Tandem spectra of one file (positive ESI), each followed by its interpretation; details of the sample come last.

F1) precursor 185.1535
55.0550 4 C4H7+
57.0342 4 C3H5O+
57.0706 4
67.0549 33 C5H7+
69.0705 14 C5H9+
71.0497 27 C4H7O+
79.0547 4 C6H7+
81.0704 21 C6H9+
83.0860 15 C6H11+
85.0653 30 C5H9O+
93.0703 28 C7H9+ (C4H12O2 lost)
95.0859 8 C7H11+ (C4H10O2 lost)
97.0652 4 C6H9O+ (C5H12O lost)
97.1016 14 C7H13+ (C4H8O2 lost)
99.0808 4
107.0858 31 C8H11+ (C3H10O2 lost)
109.1014 95 C8H13+ (C3H8O2 lost)
111.0807 6 C7H11O+ (C4H10O lost)
121.1013 20 C9H13+ (C2H8O2 lost)
123.1169 13 C9H15+ (C2H6O2 lost)
125.0962 7 C8H13O+ (C3H8O lost)
149.1324 53 C11H17+ (2 H2O lost)
167.1065 4
167.1429 9 C11H19O+ (H2O lost)
185.1535 100 precursor
What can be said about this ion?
Ion C11H21O2+, likely [M+H]+ of C11H20O2; structure open. Estimated probability 0.93. Elutes at 8.4 min.

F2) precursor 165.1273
57.0342 1
67.0549 13 C5H7+ (C6H10O lost)
69.0340 1
69.0705 5 C5H9+ (C6H8O lost)
74.9241 1
79.0547 5 C6H7+ (C5H10O lost)
81.0704 22 C6H9+ (C5H8O lost)
83.0496 1
85.0287 1
91.0546 7 C7H7+ (C4H10O lost)
93.0702 10 C7H9+ (C4H8O lost)
95.0495 4 C6H7O+ (C5H10 lost)
95.0859 21 C7H11+ (C4H6O lost)
96.8902 3
97.0650 2 C6H9O+ (C5H8 lost)
105.0702 14 C8H9+ (C3H8O lost)
107.0493 1
107.0858 15 C8H11+ (C3H6O lost)
109.0650 7 C7H9O+ (C4H8 lost)
109.1015 20 C8H13+ (C3H4O lost)
119.0856 23 C9H11+ (C2H6O lost)
121.0647 4 C8H9O+ (C3H8 lost)
121.1013 19 C9H13+ (C2H4O lost)
123.0440 2
123.0805 12 C8H11O+ (C3H6 lost)
123.1170 9 C9H15+ (C2H2O lost)
135.0204 1
137.0596 5
137.0961 21 C9H13O+ (C2H4 lost)
137.1324 2 C10H17+ (CO lost)
147.0803 10
147.1167 46 C11H15+ (H2O lost)
148.1857 1
165.1273 100 precursor
Identity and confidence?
Ion formula C11H17O+; adduct and structure open. Likely class: Organooxygen compounds. Estimated probability 1.00. Elutes at 8.4 min.

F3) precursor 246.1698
79.0585 5
81.0706 5 C6H9+
83.9234 5
100.0761 10
115.0757 8 C6H11O2+
127.0753 6 C7H11O2+
129.0399 4
141.0906 9 C8H13O2+
147.1167 20 C11H15+ (CH9NO4 lost)
165.1273 25 C11H17O+ (CH7NO3 lost)
169.0863 5 C9H13O3+ (C3H11NO lost)
179.0680 4
193.1223 100 C12H17O2+ (2 H2O + NH3 lost)
211.1328 67 C12H19O3+ (H2O + NH3 lost)
229.1433 28 C12H21O4+ (NH3 lost)
What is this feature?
Ion C12H24NO4+, likely [M+NH4]+ of C12H20O4; structure open. Estimated probability 0.96. Elutes at 8.4 min.

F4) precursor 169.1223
55.0550 6 C4H7+
57.0343 14 C3H5O+
57.0706 8 C4H9+
59.0498 4
67.0550 22 C5H7+
69.0706 10 C5H9+
71.0498 21 C4H7O+ (C6H10O lost)
79.0547 4 C6H7+ (C4H10O2 lost)
81.0704 71 C6H9+ (C4H8O2 lost)
83.0861 14 C6H11+ (C4H6O2 lost)
85.0289 6 C4H5O2+ (C6H12 lost)
85.0653 13 C5H9O+ (C5H8O lost)
91.0545 3
93.0703 9 C7H9+ (C3H8O2 lost)
95.0859 24 C7H11+ (C3H6O2 lost)
97.0651 5 C6H9O+ (C4H8O lost)
99.0445 8 C5H7O2+ (C5H10 lost)
99.0808 11 C6H11O+ (C4H6O lost)
105.0702 8 C8H9+ (C2H8O2 lost)
107.0858 15 C8H11+ (C2H6O2 lost)
109.0650 20 C7H9O+ (C3H8O lost)
109.1014 24 C8H13+ (C2H4O2 lost)
111.0442 4 C6H7O2+ (C4H10 lost)
111.0807 7 C7H11O+ (C3H6O lost)
113.0597 6 C6H9O2+ (C4H8 lost)
123.0806 23 C8H11O+ (C2H6O lost)
123.1169 100 C9H15+ (CH2O2 lost)
127.0390 4
127.0754 12 C7H11O2+ (C3H6 lost)
133.1012 20 C10H13+ (2 H2O lost)
141.0908 8 C8H13O2+ (C2H4 lost)
141.1273 34 C9H17O+ (CO lost)
151.0753 12
151.1117 28 C10H15O+ (H2O lost)
151.1479 4
169.1222 44 precursor
Best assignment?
Ion formula C10H17O2+; adduct and structure open. Estimated probability 1.00. Elutes at 8.5 min.

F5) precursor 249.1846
55.0551 4 C4H7+
59.0499 49 C3H7O+
69.0706 8 C5H9+
80.9484 29
83.0860 6 C6H11+
95.0859 17 C7H11+
97.0053 23
107.0857 5 C8H11+
109.1014 6 C8H13+
115.0756 17 C6H11O2+
119.0858 7 C9H11+
121.1015 9 C9H13+
125.0119 5
133.1012 28 C10H13+
135.1166 5 C10H15+
137.0961 6 C9H13O+
147.1169 26 C11H15+
149.1324 5 C11H17+
150.0674 8 C9H10O2+•
161.0961 72 C11H13O+ (C5H12O lost)
161.1327 5 C12H17+ (C4H8O2 lost)
163.1481 27 C12H19+ (C4H6O2 lost)
165.1270 6 C11H17O+ (C5H8O lost)
171.1173 6 C13H15+ (C3H10O2 lost)
173.1324 27 C13H17+ (C3H8O2 lost)
175.1117 8 C12H15O+ (C4H10O lost)
177.1634 8 C13H21+ (C3H4O2 lost)
189.1637 43 C14H21+ (C2H4O2 lost)
203.1792 33 C15H23+ (CH2O2 lost)
207.1745 20 C14H23O+ (C2H2O lost)
213.1634 15 C16H21+ (2 H2O lost)
221.1900 20 C15H25O+ (CO lost)
225.0420 6
231.1019 7
231.1741 32 C16H23O+ (H2O lost)
249.1848 100 precursor
Which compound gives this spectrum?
Ion formula C16H25O2+; adduct and structure open. Estimated probability 1.00. Elutes at 8.6 min.

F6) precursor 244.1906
68.0945 9
68.0962 5
71.9642 2
80.9484 4
85.0654 5 C5H9O+
90.0555 2
95.0860 3
109.1013 3
111.0808 4 C7H11O+
133.1015 3
135.1169 3
145.1018 3
149.1324 13 C11H17+ (C2H9NO3 lost)
151.1115 13 C10H15O+ (C3H11NO2 lost)
153.0910 3
163.1483 11 C12H19+ (CH7NO3 lost)
173.1324 6 C13H17+ (H9NO3 lost)
181.1586 5 C12H21O+ (CH5NO2 lost)
181.1791 2
191.1430 23 C13H19O+ (2 H2O + NH3 lost)
198.1851 2
199.8683 2
209.1534 100 C13H21O2+ (H2O + NH3 lost)
226.1801 15 C13H24NO2+ (H2O lost)
227.1639 4 C13H23O3+ (NH3 lost)
227.1835 5
What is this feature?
Ion C13H26NO3+, likely [M+NH4]+ of C13H22O3; structure open. Estimated probability 0.93. Elutes at 8.7 min.

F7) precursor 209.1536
57.0343 13 C3H5O+
57.0707 11 C4H9+
71.0498 23 C4H7O+
80.9484 44
81.0704 19 C6H9+
82.9455 22
85.0653 17 C5H9O+
93.0702 21 C7H9+
95.0496 13 C6H7O+
95.0859 22 C7H11+
97.0651 11 C6H9O+
107.0858 29 C8H11+
109.0650 14 C7H9O+
109.1014 13 C8H13+
111.0807 11 C7H11O+ (C6H10O lost)
119.0858 17 C9H11+ (C4H10O2 lost)
121.1014 28 C9H13+ (C4H8O2 lost)
123.0806 10 C8H11O+ (C5H10O lost)
131.0856 9 C10H11+ (C3H10O2 lost)
133.1012 26 C10H13+ (C3H8O2 lost)
135.0803 14 C9H11O+ (C4H10O lost)
135.1169 19 C10H15+ (C3H6O2 lost)
137.0961 10 C9H13O+ (C4H8O lost)
139.1118 9 C9H15O+ (C4H6O lost)
149.0963 16 C10H13O+ (C3H8O lost)
149.1325 45 C11H17+ (C2H4O2 lost)
151.1117 38 C10H15O+ (C3H6O lost)
153.0912 10 C9H13O2+ (C4H8 lost)
153.1273 9 C10H17O+ (C3H4O lost)
163.1116 14 C11H15O+ (C2H6O lost)
163.1480 16 C12H19+ (CH2O2 lost)
173.1324 24 C13H17+ (2 H2O lost)
181.1223 16 C11H17O2+ (C2H4 lost)
191.1068 11
191.1429 42 C13H19O+ (H2O lost)
209.1534 100 precursor
Best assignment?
Ion formula C13H21O2+; adduct and structure open. Estimated probability 1.00. Elutes at 8.8 min.
Candidates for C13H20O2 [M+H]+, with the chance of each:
- CC(=O)C=CC12OC1(C)CCCC2(C)C, p=11%
- 3,3,5-trimethyl-4-[(E)-3-oxobut-1-enyl]cyclohexan-1-one, CC(=O)C=CC1C(C)CC(=O)CC1(C)C, p=3%
- other, p=86%

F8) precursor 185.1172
55.0185 5 C3H3O+
55.0550 26 C4H7+
57.0343 23 C3H5O+
57.0706 40 C4H9+
67.0549 24 C5H7+
69.0342 6 C4H5O+
69.0705 44 C5H9+
71.0497 30 C4H7O+
79.0548 17 C6H7+
81.0704 35 C6H9+
83.0497 8 C5H7O+
83.0861 46 C6H11+
85.0653 100 C5H9O+
93.0703 33 C7H9+ (C3H8O3 lost)
95.0860 21 C7H11+ (C3H6O3 lost)
97.0652 17 C6H9O+ (C4H8O2 lost)
97.1016 80 C7H13+ (C3H4O3 lost)
107.0859 45 C8H11+ (C2H6O3 lost)
109.1015 40 C8H13+ (C2H4O3 lost)
111.0444 6
111.0807 18 C7H11O+ (C3H6O2 lost)
113.0964 21
117.9797 7
121.1013 33 C9H13+ (CH2O2 + H2O lost)
123.1170 19 C9H15+ (CH2O3 lost)
125.0599 7
125.0962 38 C8H13O+ (C2H4O2 lost)
139.0752 6
139.1117 17 C9H15O+ (CH2O2 lost)
143.0701 7
149.0960 9 C10H13O+ (2 H2O lost)
149.1324 42
167.0701 6
167.1066 23
167.1430 40
185.1170 8 precursor
What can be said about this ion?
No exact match. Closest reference: Dodecanedioic acid, O=C(O)CCCCCCCCCCC(=O)O ([M+H-H2O]+ 213.1485), shifted by -28.0313 (-C2H4). That gives C10H17O3+. The formula is firmer than the structure. Elutes at 8.9 min.

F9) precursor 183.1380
55.0550 5 C4H7+
57.0342 9 C3H5O+
57.0706 5 C4H9+
67.0549 19 C5H7+
69.0705 10 C5H9+
71.0498 16 C4H7O+
81.0704 79 C6H9+
83.0860 12 C6H11+
85.0653 6 C5H9O+ (C6H10O lost)
93.0703 6 C7H9+ (C4H10O2 lost)
95.0496 5 C6H7O+ (C5H12O lost)
95.0859 74 C7H11+ (C4H8O2 lost)
97.1016 5 C7H13+ (C4H6O2 lost)
99.0445 9 C5H7O2+ (C6H12 lost)
105.0338 8
105.0702 7 C8H9+ (C3H10O2 lost)
107.0858 8 C8H11+ (C3H8O2 lost)
109.1015 17 C8H13+ (C3H6O2 lost)
113.9639 17
119.0857 12 C9H11+ (C2H8O2 lost)
121.1013 6 C9H13+ (C2H6O2 lost)
123.0806 19 C8H11O+ (C3H8O lost)
123.1170 18 C9H15+ (C2H4O2 lost)
131.9743 10
137.0961 15 C9H13O+ (C2H6O lost)
137.1324 100 C10H17+ (CH2O2 lost)
141.9584 7
147.1166 14 C11H15+ (2 H2O lost)
155.1064 5 C9H15O2+ (C2H4 lost)
155.1430 7 C10H19O+ (CO lost)
155.9747 10
159.9690 9
165.0909 14
165.1273 37 C11H17O+ (H2O lost)
177.9562 9
183.1379 30 precursor
What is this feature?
Ion C11H19O2+, likely [M+H]+ of C11H18O2; structure open. Estimated probability 0.87. Elutes at 8.9 min.

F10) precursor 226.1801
57.0706 5 C4H9+
67.0549 10 C5H7+
69.0705 10 C5H9+
71.0496 5 C4H7O+
81.0703 29 C6H9+
83.0860 25 C6H11+
85.0653 10 C5H9O+
91.0546 5 C7H7+
93.0704 4 C7H9+
95.0860 28 C7H11+
97.1016 23 C7H13+
107.0496 3
107.0858 17 C8H11+
109.1015 4 C8H13+
111.0808 4 C7H11O+
114.0916 6 C6H12NO+
121.1014 14 C9H13+
123.1170 5 C9H15+
124.1122 5 C8H14N+
128.1070 4
131.0858 5 C10H11+ (C3H13NO2 lost)
138.1278 5 C9H16N+ (C4H8O2 lost)
147.1166 3
149.1324 6 C11H17+ (C2H7NO2 lost)
162.1358 5
163.1480 49 C12H19+ (CH5NO2 lost)
173.1325 14 C13H17+ (2 H2O + NH3 lost)
180.1745 100 C12H22N+ (CH2O2 lost)
181.1586 13 C12H21O+ (CH3NO lost)
191.1431 4 C13H19O+ (H2O + NH3 lost)
198.1853 18 C12H24NO+ (CO lost)
208.1326 4
208.1415 5
209.1539 5 C13H21O2+ (NH3 lost)
210.0295 3
226.1800 99 precursor
What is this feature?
Ion formula C13H24NO2+; adduct and structure open. Estimated probability 1.00. Elutes at 8.9 min.
Candidates, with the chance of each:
- 13-amino-13-oxotridecanoic acid, NC(=O)CCCCCCCCCCCC(=O)O as [M+H-H2O]+ (in silico), p=9%
- azacyclotetradecane-2,14-dione, O=C1CCCCCCCCCCCC(=O)N1 as [M+H]+, p=3%
- 12-(methylamino)-12-oxododecanoic acid, CNC(=O)CCCCCCCCCCC(=O)O as [M+H-H2O]+, p=3%
- other, p=85%

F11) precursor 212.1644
55.0549 4 C4H7+
57.0706 5 C4H9+
67.0549 12 C5H7+
69.0706 20 C5H9+
71.0498 7 C4H7O+
81.0705 22 C6H9+
83.0861 36 C6H11+
85.0652 4 C5H9O+
86.0605 4 C4H8NO+
93.0703 18 C7H9+
95.0860 12 C7H11+
96.0812 4 C6H10N+
97.0652 11 C6H9O+
97.1015 5 C7H13+
100.0760 8 C5H10NO+
107.0858 15 C8H11+
109.1015 8 C8H13+
110.0967 4 C7H12N+
111.0807 12 C7H11O+
114.0917 8 C6H12NO+ (C6H10O lost)
121.1014 11 C9H13+ (C3H9NO2 lost)
123.1170 6 C9H15+ (C3H7NO2 lost)
124.1122 4
125.0961 4
125.1325 7 C9H17+ (C3H5NO2 lost)
128.1070 5 C7H14NO+ (C5H8O lost)
135.1167 5 C10H15+ (C2H7NO2 lost)
149.1324 77 C11H17+ (CH5NO2 lost)
159.1169 11 C12H15+ (2 H2O + NH3 lost)
166.1590 91 C11H20N+ (CH2O2 lost)
167.1430 30 C11H19O+ (CH3NO lost)
177.1272 6 C12H17O+ (H2O + NH3 lost)
184.1696 21 C11H22NO+ (CO lost)
194.1256 4
194.1541 11 C12H20NO+ (H2O lost)
212.1643 100 precursor
What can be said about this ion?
Ion formula C12H22NO2+; adduct and structure open. Estimated probability 1.00. Elutes at 8.9 min.

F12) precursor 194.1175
58.0659 10 C3H8N+
59.0499 2 C3H7O+
60.0532 1
65.0393 1 C5H5+
69.0704 1
81.0704 1 C6H9+
93.0705 1 C7H9+
95.0860 1
96.0814 1
101.0767 1
107.0857 2 C8H11+ (C3H5NO2 lost)
121.1013 1 C9H13+ (C2H3NO2 lost)
124.1119 1 C8H14N+ (C3H2O2 lost)
134.1046 1
135.0440 20 C8H7O2+ (C3H9N lost)
148.1198 1
149.0596 3 C9H9O2+ (C2H7N lost)
151.9371 1
166.1229 1 C10H16NO+ (CO lost)
166.1591 3
176.1514 1
194.1175 100 precursor
What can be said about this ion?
Ion formula C11H16NO2+; adduct and structure open. Estimated probability 0.95. Elutes at 8.9 min.
Candidates, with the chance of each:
- 1,3-Benzodioxolylbutanamine, CCC(N)Cc1ccc2c(c1)OCO2 as [M+H]+, p=15%
- trimethyl-(2-oxo-2-phenoxyethyl)azanium, C[N+](C)(C)CC(=O)Oc1ccccc1 as [M]+, p=3%
- other, p=82%

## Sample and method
MS platform: Q Exactive
Run type: blank
Title: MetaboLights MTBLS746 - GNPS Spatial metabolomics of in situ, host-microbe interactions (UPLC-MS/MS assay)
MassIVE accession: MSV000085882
